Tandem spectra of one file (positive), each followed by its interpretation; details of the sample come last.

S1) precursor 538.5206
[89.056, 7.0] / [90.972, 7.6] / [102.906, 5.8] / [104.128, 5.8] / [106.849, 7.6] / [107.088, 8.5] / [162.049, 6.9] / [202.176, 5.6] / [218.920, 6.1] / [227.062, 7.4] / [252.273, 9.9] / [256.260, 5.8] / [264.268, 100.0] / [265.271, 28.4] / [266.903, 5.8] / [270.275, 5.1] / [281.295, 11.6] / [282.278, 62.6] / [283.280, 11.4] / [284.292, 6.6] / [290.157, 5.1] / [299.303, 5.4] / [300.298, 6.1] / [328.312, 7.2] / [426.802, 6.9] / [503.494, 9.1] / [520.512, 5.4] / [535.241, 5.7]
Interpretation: Lipid: Cer 18:1;O2/16:0 (C34H67NO3, [M+H]+). Double-bond positions are not determined. RT 751 s.
Fragment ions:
  264.268 = C18H34N+
  282.278 = C18H36NO+
  284.292 = C18H38NO+

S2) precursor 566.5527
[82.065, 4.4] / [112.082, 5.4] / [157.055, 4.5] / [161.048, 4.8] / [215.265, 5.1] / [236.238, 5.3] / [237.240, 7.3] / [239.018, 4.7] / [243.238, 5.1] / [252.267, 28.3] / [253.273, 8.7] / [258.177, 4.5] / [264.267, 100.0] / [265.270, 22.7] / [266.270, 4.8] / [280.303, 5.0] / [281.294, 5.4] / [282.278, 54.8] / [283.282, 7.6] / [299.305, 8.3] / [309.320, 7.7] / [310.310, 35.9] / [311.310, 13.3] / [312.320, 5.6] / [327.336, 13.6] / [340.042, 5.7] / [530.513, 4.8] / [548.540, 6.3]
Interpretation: Fragments are those of a ceramide. Mass fits Cer 18:1;O2/18:0, C36H71NO3, as [M+H]+. RT 669 s.
Fragment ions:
  82.065 = C5H8N+
  236.238 = C16H30N+
  252.267 = C17H34N+
  264.267 = C18H34N+
  282.278 = C18H36NO+
  310.310 = C20H40NO+
  548.540 = C36H70NO2+ (loss of H2O)

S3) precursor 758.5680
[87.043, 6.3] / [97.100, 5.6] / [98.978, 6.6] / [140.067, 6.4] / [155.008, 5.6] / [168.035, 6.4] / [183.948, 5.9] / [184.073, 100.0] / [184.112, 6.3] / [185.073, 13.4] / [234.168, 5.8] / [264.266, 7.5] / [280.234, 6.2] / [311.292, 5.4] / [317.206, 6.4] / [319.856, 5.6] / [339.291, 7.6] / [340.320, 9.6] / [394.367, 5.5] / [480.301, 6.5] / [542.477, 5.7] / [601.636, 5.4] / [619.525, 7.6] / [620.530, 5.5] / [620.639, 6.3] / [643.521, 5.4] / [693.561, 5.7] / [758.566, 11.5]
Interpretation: phosphatidylcholine; PC 34:2; C42H80NO8P; [M+H]+. RT 590 s.
Fragment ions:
  87.043 = C4H7O2+
  97.100 = C7H13+
  184.112 = C13H14N+
  234.168 = C11H24NO4+
  264.266 = C18H34N+
  311.292 = C20H39O2+
  340.320 = C21H42NO2+
  394.367 = C25H48NO2+
  542.477 = C32H64NO5+
  619.525 = C39H71O5+
  620.530 = C35H75NO5P+
  643.521 = C41H72O3P+
  758.566 = C42H81NO8P+ (precursor)

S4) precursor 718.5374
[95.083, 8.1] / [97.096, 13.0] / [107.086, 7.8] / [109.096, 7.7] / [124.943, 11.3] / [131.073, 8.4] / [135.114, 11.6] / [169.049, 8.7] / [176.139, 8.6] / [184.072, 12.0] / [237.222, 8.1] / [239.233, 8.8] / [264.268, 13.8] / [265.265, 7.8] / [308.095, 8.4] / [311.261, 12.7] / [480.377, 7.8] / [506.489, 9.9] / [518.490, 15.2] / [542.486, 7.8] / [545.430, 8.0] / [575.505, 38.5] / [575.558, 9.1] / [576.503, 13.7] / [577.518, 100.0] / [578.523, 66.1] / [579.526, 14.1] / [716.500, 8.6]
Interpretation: Composition C39H77NO8P+; not identified further. Likely class: Glycerophospholipids. Confidence 0.98. RT 657 s.
Fragment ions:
  107.086 = C8H11+
  169.049 = C8H9O4+
  237.222 = C16H29O+
  264.268 = C18H34N+
  480.377 = C25H55NO5P+
  506.489 = C33H64NO2+
  518.490 = C34H64NO2+
  545.430 = C31H62O5P+
  575.505 = C37H67O4+
  577.518 = C37H69O4+
  578.523 = C33H73NO4P+

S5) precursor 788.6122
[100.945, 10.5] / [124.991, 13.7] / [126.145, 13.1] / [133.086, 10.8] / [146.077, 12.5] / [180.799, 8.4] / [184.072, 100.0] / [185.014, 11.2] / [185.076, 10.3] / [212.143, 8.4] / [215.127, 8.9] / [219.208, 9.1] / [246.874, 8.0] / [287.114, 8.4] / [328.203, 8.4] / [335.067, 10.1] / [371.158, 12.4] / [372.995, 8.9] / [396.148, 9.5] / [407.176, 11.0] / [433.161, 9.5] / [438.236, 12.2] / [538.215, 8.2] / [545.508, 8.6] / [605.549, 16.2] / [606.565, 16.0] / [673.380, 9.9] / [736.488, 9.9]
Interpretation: Fragments are those of a phosphatidylcholine. Mass fits PC 36:1, C44H86NO8P, as [M+H]+. RT 420 s.
Fragment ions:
  212.143 = C15H18N+
  215.127 = C11H19O4+
  371.158 = C18H28O6P+
  605.549 = C39H73O4+

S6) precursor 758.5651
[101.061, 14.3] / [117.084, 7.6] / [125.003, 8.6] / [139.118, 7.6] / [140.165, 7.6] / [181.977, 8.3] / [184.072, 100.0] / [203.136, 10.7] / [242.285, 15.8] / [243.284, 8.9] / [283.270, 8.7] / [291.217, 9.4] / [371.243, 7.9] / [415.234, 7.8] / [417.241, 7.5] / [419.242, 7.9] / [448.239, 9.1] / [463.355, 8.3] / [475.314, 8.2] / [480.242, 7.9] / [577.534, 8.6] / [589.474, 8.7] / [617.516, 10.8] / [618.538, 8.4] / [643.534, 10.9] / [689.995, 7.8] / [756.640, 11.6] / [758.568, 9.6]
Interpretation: Level 3: PC 34:2 | C42H80NO8P | [M+H]+. RT 624 s.
Fragment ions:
  242.285 = C16H36N+
  291.217 = C15H31O5+
  417.241 = C21H38O6P+
  463.355 = C25H52O5P+
  475.314 = C25H48O6P+
  617.516 = C39H69O5+
  758.568 = C42H81NO8P+ (precursor)

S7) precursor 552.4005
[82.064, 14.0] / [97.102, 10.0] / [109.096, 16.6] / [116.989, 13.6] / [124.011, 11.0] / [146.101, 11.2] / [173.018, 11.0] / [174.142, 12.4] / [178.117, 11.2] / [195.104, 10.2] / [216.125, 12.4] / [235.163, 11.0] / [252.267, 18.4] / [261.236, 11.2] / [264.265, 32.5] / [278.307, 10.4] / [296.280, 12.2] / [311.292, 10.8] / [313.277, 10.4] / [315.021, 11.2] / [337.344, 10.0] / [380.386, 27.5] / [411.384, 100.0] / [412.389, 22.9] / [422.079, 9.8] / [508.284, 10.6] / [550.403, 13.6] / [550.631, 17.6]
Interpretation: Fragments are those of a lysophosphatidylethanolamine. Mass fits LPE 23:0, C28H58NO7P, as [M+H]+. RT 561 s.
Fragment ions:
  82.064 = C5H8N+
  97.102 = C7H13+
  252.267 = C17H34N+
  311.292 = C20H39O2+
  337.344 = C23H45O+
  380.386 = C25H50NO+
  411.384 = C26H51O3+

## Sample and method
Species named by the depositors: Homo sapiens
Mass spectrometer: maXis
Preparation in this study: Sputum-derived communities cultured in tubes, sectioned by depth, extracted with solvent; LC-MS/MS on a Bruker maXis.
Treatment: untreated
Material: sputum culture section
Dataset: 3D WinCF Tubes
